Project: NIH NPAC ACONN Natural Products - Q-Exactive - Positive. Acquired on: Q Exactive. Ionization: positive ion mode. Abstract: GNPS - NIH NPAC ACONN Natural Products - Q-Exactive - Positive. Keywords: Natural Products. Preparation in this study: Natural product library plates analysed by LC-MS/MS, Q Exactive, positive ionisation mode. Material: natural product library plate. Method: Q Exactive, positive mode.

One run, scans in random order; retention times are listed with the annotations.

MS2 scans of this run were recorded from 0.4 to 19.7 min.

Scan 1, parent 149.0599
[131.049,100](C9H7O+ loss of H2O) [149.060,90](C9H9O2+ precursor) [103.054,40](C8H7+ loss of CH2O2) [105.033,2].
Scan 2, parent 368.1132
[368.113,100](C20H18NO6+ precursor) [307.060,99](C18H11O5+ loss of C2H7NO) [277.049,27](C17H9O4+ loss of C3H9NO2) [190.086,24](C11H12NO2+ (piece *C1c2cc3c(cc2CCN1C)OCO3)) [319.061,11](C19H11O5+ loss of CH7NO) [249.055,9](C16H9O3+ loss of C4H9NO3) [279.065,6](C17H11O4+ loss of C3H7NO2) [289.049,4] [176.071,4](C10H10NO2+ loss of C10H8O4) [189.078,4] [261.053,4] [149.059,4](C9H9O2+) [337.070,3](C19H13O6+ loss of CH5N) [325.070,2](C18H13O6+ loss of C2H5N).
Scan 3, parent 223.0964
[95.049,100](C6H7O+ loss of C6H8O3) [97.028,77](C5H5O2+ loss of C7H10O2) [117.070,68](C9H9+ loss of C3H6O4) [145.065,64](C10H9O+ loss of C2H6O3) [163.075,52](C10H11O2+ loss of C2H4O2) [159.081,40](C11H11O+ loss of CH2O2 + H2O) [119.049,36](C8H7O+ loss of C4H8O3) [131.086,33](C10H11+ loss of C2H4O4) [147.044,32](C9H7O2+ loss of C3H8O2) [135.080,32](C9H11O+ loss of C3H4O3) [91.054,27](C7H7+ loss of C5H8O4) [177.090,22](C11H13O2+ loss of CH2O2) [187.076,21](C12H11O2+ loss of 2 H2O) [79.054,20](C6H7+ loss of C6H8O4) [121.028,19](C7H5O2+ loss of C5H10O2) [143.085,18](C11H11+ loss of CH4O4) [205.085,16](C12H13O3+ loss of H2O) [83.049,15](C5H7O+ loss of C7H8O3) [109.065,15](C7H9O+ loss of C5H6O3) [103.054,13](C8H7+ loss of C4H8O4) [93.070,13](C7H9+ loss of C5H6O4) [69.034,13](C4H5O+ loss of C8H10O3).
Scan 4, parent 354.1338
[354.134,100](C20H20NO5+ precursor) [189.078,23](C11H11NO2+•) [188.071,18](C11H10NO2+ loss of C9H10O3) [149.059,13](C9H9O2+) [165.055,6](C9H9O3+ loss of C11H11NO2) [206.080,5](C11H12NO3+ loss of C9H8O2) [228.958,4] [336.121,3] [85.937,3] [309.214,3] [253.085,3] [119.941,3] [75.929,2].
Scan 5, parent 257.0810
[257.081,100](C15H13O4+ precursor) [137.023,96](C7H5O3+ loss of C8H8O) [147.044,48](C9H7O2+ loss of C6H6O2) [178.946,19] [150.951,18] [196.956,13] [134.956,11] [239.071,9](C15H11O3+ loss of H2O) [211.075,9](C14H11O2+ loss of CH2O2) [119.049,6](C8H7O+ loss of C7H6O3) [152.967,5] [168.961,4] [242.057,4] [163.039,3](C9H7O3+ loss of C6H6O) [117.033,3](C8H5O+ loss of C7H8O3) [155.034,3].
Scan 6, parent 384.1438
[352.118,100](C20H18NO5+ loss of CH4O) [190.086,47](C11H12NO2+ loss of C10H10O4) [188.070,39](C11H10NO2+ loss of C10H12O4) [384.144,13](C21H22NO6+ precursor) [334.107,12](C20H16NO4+ loss of CH6O2) [303.065,9](C19H11O4+ loss of C2H11NO2) [320.091,5](C19H14NO4+ loss of C2H8O2) [189.079,4] [291.065,3](C18H11O4+ loss of C3H11NO2) [293.081,3](C18H13O4+ loss of C3H9NO2) [366.134,3](C21H20NO5+ loss of H2O) [321.071,3] [263.071,2](C17H11O3+ loss of C4H11NO3) [149.060,2](C9H9O2+).
Scan 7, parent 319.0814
[167.034,100](C8H7O4+ loss of C8H8O3) [163.039,49](C9H7O3+ loss of C7H8O4) [245.081,45](C14H13O4+ loss of C2H2O3) [273.076,33](C15H13O5+ loss of CH2O2) [123.044,32](C7H7O2+ loss of C9H8O5) [209.044,16](C10H9O5+ loss of C6H6O2) [181.049,14](C9H9O4+ loss of C7H6O3) [301.070,12](C16H13O6+ loss of H2O) [319.081,7](C16H15O7+ precursor) [161.023,4] [151.039,4] [179.034,3] [188.039,3] [153.055,3] [95.049,3] [89.019,2].
Scan 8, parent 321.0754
[291.065,100](C18H11O4+ loss of CH2O) [263.070,74](C17H11O3+ loss of C2H2O2) [321.075,71](C19H13O5+ precursor) [293.081,60](C18H13O4+ loss of CO) [235.075,23](C16H11O2+ loss of C3H2O3) [233.059,15](C16H9O2+ loss of C3H4O3) [303.066,13](C19H11O4+ loss of H2O) [249.055,10](C16H9O3+ loss of C3H4O2) [205.064,8](C15H9O+ loss of C4H4O4) [126.048,7] [53.033,6] [116.036,6] [79.912,5].
Scan 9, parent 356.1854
[356.185,100](C21H26NO4+ precursor) [192.102,100](C11H14NO2+ loss of C10H12O2) [165.091,22](C10H13O2+ loss of C11H13NO2) [150.067,4] [190.086,2](C11H12NO2+ loss of C10H14O2).
Scan 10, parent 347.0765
[347.076,100](C17H15O8+ precursor) [317.029,44](C15H9O8+ loss of C2H6) [332.052,18](C16H12O8+•) [314.042,15](C16H10O7+•) [137.023,1] [286.046,1] [80.889,1] [81.070,1] [142.085,1].
Scan 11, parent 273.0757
[273.076,100](C15H13O5+ precursor) [189.055,59](C11H9O3+ loss of C4H4O2) [217.086,52](C13H13O3+ loss of C2O2) [203.070,35](C12H11O3+ loss of C3H2O2) [245.081,24](C14H13O4+ loss of CO) [227.070,23](C14H11O3+ loss of CH2O2) [215.070,22](C13H11O3+ loss of C2H2O2) [131.049,5](C9H7O+ loss of C6H6O4) [159.044,4](C10H7O2+ loss of C5H6O3) [187.039,4](C11H7O3+ loss of C4H6O2) [199.075,2](C13H11O2+ loss of C2H2O3) [212.047,2] [169.064,2](C12H9O+ loss of C3H4O4) [175.039,1](C10H7O3+ (piece *c1c(OC)ccc2ccc(=O)oc12)) [255.065,1](C15H11O4+ loss of H2O) [184.052,1] [128.062,1].
Scan 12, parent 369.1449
[190.086,100](C11H12NO2+ loss of C9H9NO3) [320.091,52](C19H14NO4+ loss of CH7NO) [208.097,22](C11H14NO3+ loss of C9H7NO2) [352.118,22](C20H18NO5+ loss of NH3) [177.055,19](C10H9O3+ loss of C10H12N2O2) [369.144,17](C20H21N2O5+ precursor) [334.107,13](C20H16NO4+ loss of H2O + NH3) [351.132,11] [243.016,10] [79.021,4] [93.093,4] [160.077,4] [121.843,4] [59.995,3] [68.973,3].
Scan 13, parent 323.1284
[323.127,100](C20H19O4+ precursor) [291.102,88](C19H15O3+ loss of CH4O) [263.107,38](C18H15O2+ loss of C2H4O2) [231.080,30](C17H11O+ loss of C3H8O3) [276.079,24](C18H12O3+•) [248.084,23](C17H12O2+•) [203.086,16](C16H11+ loss of C4H8O4) [259.076,16](C18H11O2+ loss of C2H8O2) [277.087,13](C18H13O3+ loss of C2H6O) [308.105,13](C19H16O4+•) [241.087,12](C15H13O3+ loss of C5H6O) [292.108,12] [199.075,11](C13H11O2+ loss of C7H8O2) [269.081,11](C16H13O4+ loss of C4H6) [68.037,6].
Scan 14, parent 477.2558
[161.128,100](C7H17N2O2+) [84.081,65](C5H10N+) [171.113,28](C8H15N2O2+) [102.091,24](C5H12NO+) [112.076,17](C6H10NO+) [144.102,15](C7H14NO2+) [289.139,15](C12H21N2O6+ loss of C8H16N2O3) [271.129,15](C12H19N2O5+) [229.118,14](C10H17N2O4+) [317.134,13](C13H21N2O7+ loss of C7H16N2O2) [459.244,12](C20H35N4O8+ loss of H2O) [477.255,10](C20H37N4O9+ precursor) [417.234,9](C18H33N4O7+ loss of C2H4O2) [203.139,8](C9H19N2O3+) [119.118,7](C5H15N2O+) [275.123,7](C11H19N2O6+) [245.149,6](C11H21N2O4+) [86.097,5](C5H12N+) [315.087,4] [257.113,4](C11H17N2O5+) [239.102,4] [399.222,3].
Scan 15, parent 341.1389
[137.060,100](C8H9O2+) [291.102,75](C19H15O3+ loss of CH6O2) [271.097,50](C16H15O4+ loss of C4H6O) [323.128,40](C20H19O4+ loss of H2O) [187.075,28](C12H11O2+ loss of C8H10O3) [263.108,24] [239.070,23](C15H11O3+ loss of C5H10O2) [175.075,22](C11H11O2+ loss of C9H10O3) [189.091,18](C12H13O2+ loss of C8H8O3) [341.138,16](C20H21O5+ precursor) [217.085,15](C13H13O3+ loss of C7H8O2) [279.101,14](C18H15O3+ loss of C2H6O2) [276.079,13](C18H12O3+•) [283.096,13](C17H15O4+ loss of C3H6O) [311.126,12] [308.104,12](C19H16O4+•) [270.088,11](C16H14O4+•) [151.076,10](C9H11O2+ loss of C11H10O3) [211.074,10](C14H11O2+ loss of C6H10O3) [259.076,9] [133.029,9](C8H5O2+) [231.080,8](C17H11O+ loss of C3H10O4).
Scan 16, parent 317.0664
[317.065,100](C16H13O7+ precursor) [302.042,15](C15H10O7+•) [285.039,5](C15H9O6+ loss of CH4O) [153.018,3](C7H5O4+ loss of C9H8O3) [229.050,2](C13H9O4+ loss of C3H4O3) [274.048,2](C14H10O6+•) [257.044,2](C14H9O5+ loss of C2H4O2) [299.215,2] [193.122,2] [201.098,1] [125.006,1] [111.962,1].
Scan 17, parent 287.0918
[121.028,100](C7H5O2+ (piece *C(=O)c1ccc(O)cc1)) [287.091,32](C16H15O5+ precursor) [245.081,29](C14H13O4+ loss of C2H2O) [107.049,24](C7H7O+ loss of C9H8O4) [193.049,19](C10H9O4+ (piece *C(=O)C=Cc1ccc(O)c(O)c1OC)) [139.039,7](C7H7O3+ (piece *c1ccc(O)c(O)c1OC)) [147.044,6](C9H7O2+ coumaroyl acylium) [167.034,4](C8H7O4+ loss of C8H8O) [269.081,4](C16H13O4+ loss of H2O) [178.026,3] [161.023,3](C9H5O3+ loss of C7H10O2) [227.070,2](C14H11O3+ loss of C2H4O2) [133.028,2].
Scan 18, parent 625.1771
[317.065,100](C16H13O7+) [85.028,22](C4H5O2+) [71.049,11](C4H7O+) [322.118,6] [532.802,6] [129.055,6](C6H9O3+) [80.063,5].
Scan 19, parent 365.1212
[305.100,100](C14H18NaO6+ loss of C2H4O2) [365.121,57](C16H22NaO8+ precursor) [95.049,20](C6H7O+) [149.021,15](C6H6NaO3+) [245.079,15](C12H14NaO4+ loss of C4H8O4) [97.065,10](C6H9O+) [163.074,7] [179.030,6](C7H8NaO4+ loss of C9H14O4) [187.156,6] [205.086,5](C12H13O3+ loss of C4H9NaO5) [86.045,5] [112.104,5] [70.980,5] [93.086,5] [89.936,5].

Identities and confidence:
1 (149.0599): Ion C9H9O2+, likely [M+H]+ of C9H8O2; structure open. RT 3.7 min.
Possible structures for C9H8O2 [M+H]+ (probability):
  Cinnamic acid, O=C(O)C=Cc1ccccc1: 0.32
  none of these: 0.68
2 (368.1132): Neutral formula C20H17NO6 ([M+H]+); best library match Bicuculline, SMILES CN1CCc2cc3c(cc2C1C1OC(=O)c2c1ccc1c2OCO1)OCO3. (Phthalide isoquinolines). RT 1.5 min.
3 (223.0964): Ion formula C12H15O4+; adduct and structure open. RT 2.6 min.
4 (354.1338): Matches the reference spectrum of Protopine. Formula C20H19NO5, ion [M+H]+, structure CN1CCc2cc3c(cc2C(=O)Cc2ccc4c(c2C1)OCO4)OCO3. Class: Alkaloids and derivatives / Protopine alkaloids. RT 1.6 min.
5 (257.0810): Level 3: C15H12O4 | [M+H]+ | isoliquiritigenin or isomer | O=C(C=Cc1ccc(O)cc1)c1ccc(O)cc1O Alternative with the same formula: Liquiritigenin (O=C1CC(c2ccc(O)cc2)Oc2cc(O)ccc21). Belongs to Linear 1,3-diarylpropanoids. RT 0.9 min.
6 (384.1438): [M+H]+ of Rhoeadine (C21H21NO6); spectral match. COC1OC2c3cc4c(cc3CCN(C)C2c2ccc3c(c21)OCO3)OCO4. Compound class: Alkaloids and derivatives > Rhoeadine alkaloids. RT 2.3 min.
7 (319.0814): [M+H]+ of C16H14O7: COc1cc(O)c2c(c1)OC(c1ccc(O)c(O)c1)C(O)C2=O, or an isomer much like it. Likely class: Flavonoids. RT 2.8 min.
Possible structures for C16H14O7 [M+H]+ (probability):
  COc1cc(O)c2c(c1)OC(c1ccc(O)c(O)c1)C(O)C2=O: 0.29
  Cc1c(O)cc2c(c1O)C(=O)C(O)C(c1ccc(O)c(O)c1)O2: 0.11
  Cc1c(O)cc(O)c2c1OC(c1ccc(O)c(O)c1)C(O)C2=O: 0.05
  none of these: 0.55
8 (321.0754): Ion formula C19H13O5+; adduct and structure open. RT 2.1 min.
Possible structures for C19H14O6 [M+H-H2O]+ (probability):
  [4,5-bis(1,3-benzodioxol-5-yl)furan-2-yl]methanol, OCc1cc(-c2ccc3c(c2)OCO3)c(-c2ccc3c(c2)OCO3)o1: 0.06
  O=C1OCC(c2ccc3c(c2)OCO3)C1=Cc1ccc2c(c1)OCO2: 0.04
  OCc1cc2cc3c(cc2c(-c2ccc4ooc4c2)c1CO)OCO3 (in silico): 0.03
  none of these: 0.87
9 (356.1854): Putatively Tetrahydropalmatine (C21H25NO4, [M+H]+): COc1cc2c(cc1OC)C1Cc3ccc(OC)c(OC)c3CN1CC2. Compound class: Alkaloids and derivatives / Protoberberine alkaloids and derivatives. RT 2.1 min.
10 (347.0765): [M+H]+ of C17H14O8: COc1c(O)c(OC)c2oc(-c3ccc(O)c(O)c3)cc(=O)c2c1O, or an isomer much like it. Likely class: Flavonoids. RT 3.7 min.
11 (273.0757): Neutral formula C15H12O5 ([M+H]+); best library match 7-methoxy-8-(3-methyl-5-oxo-2H-furan-4-yl)chromen-2-one, SMILES COc1ccc2ccc(=O)oc2c1C1=C(C)COC1=O. Belongs to Coumarins and derivatives. RT 2.4 min.
12 (369.1449): Ion C20H21N2O5+, likely [M+H]+ of C20H20N2O5; structure open. RT 0.5 min.
13 (323.1284): Ion formula C20H19O4+; adduct and structure open. RT 3.7 min.
14 (477.2558): Ion C20H37N4O9+, likely [M+H]+ of C20H36N4O9; structure open. Likely class: Fatty Acyls. RT 0.5 min.
Possible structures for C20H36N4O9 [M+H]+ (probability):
  arthrobactin, CC(=O)N(O)CCCCCNC(=O)CC(O)(CC(=O)NCCCCCN(O)C(C)=O)C(=O)O: 0.33
  CC(=O)N(O)CCCCCNC(=O)CC(O)(CC(=O)O)C(=O)NCCCCCN(O)C(C)=O (in silico): 0.14
  none of these: 0.53
15 (341.1389): Ion formula C20H21O5+; adduct and structure open. RT 3.7 min.
16 (317.0664): C16H12O7, seen as [M+H]+. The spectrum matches Isorhamnetin, COc1cc(-c2oc3cc(O)cc(O)c3c(=O)c2O)ccc1O (MSI level 2). Ambiguous: Tamarixetin (COc1ccc(-c2oc3cc(O)cc(O)c3c(=O)c2O)cc1O) fits too. Compound class: Phenylpropanoids and polyketides > Flavonoids. RT 1.5 min.
17 (287.0918): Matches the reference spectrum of licochalcone B. Formula C16H14O5, ion [M+H]+, structure COc1c(C=CC(=O)c2ccc(O)cc2)ccc(O)c1O. Belongs to Phenylpropanoids and polyketides > Linear 1,3-diarylpropanoids. RT 3.0 min.
18 (625.1771): Ion formula C28H33O16+; adduct and structure open. Likely class: Flavonoids. RT 1.4 min.
19 (365.1212): [M+Na]+, C16H22O8, CC(=O)OC(C)C(C=CC(O)C(O)C1CC=CC(=O)O1)OC(C)=O, [(E)-3-acetyloxy-6,7-dihydroxy-7-(6-oxo-2,3-dihydropyran-2-yl)hept-4-en-2-yl] acetate [level 2]. Class: Organic acids and derivatives / Carboxylic acids and derivatives. RT 1.3 min.
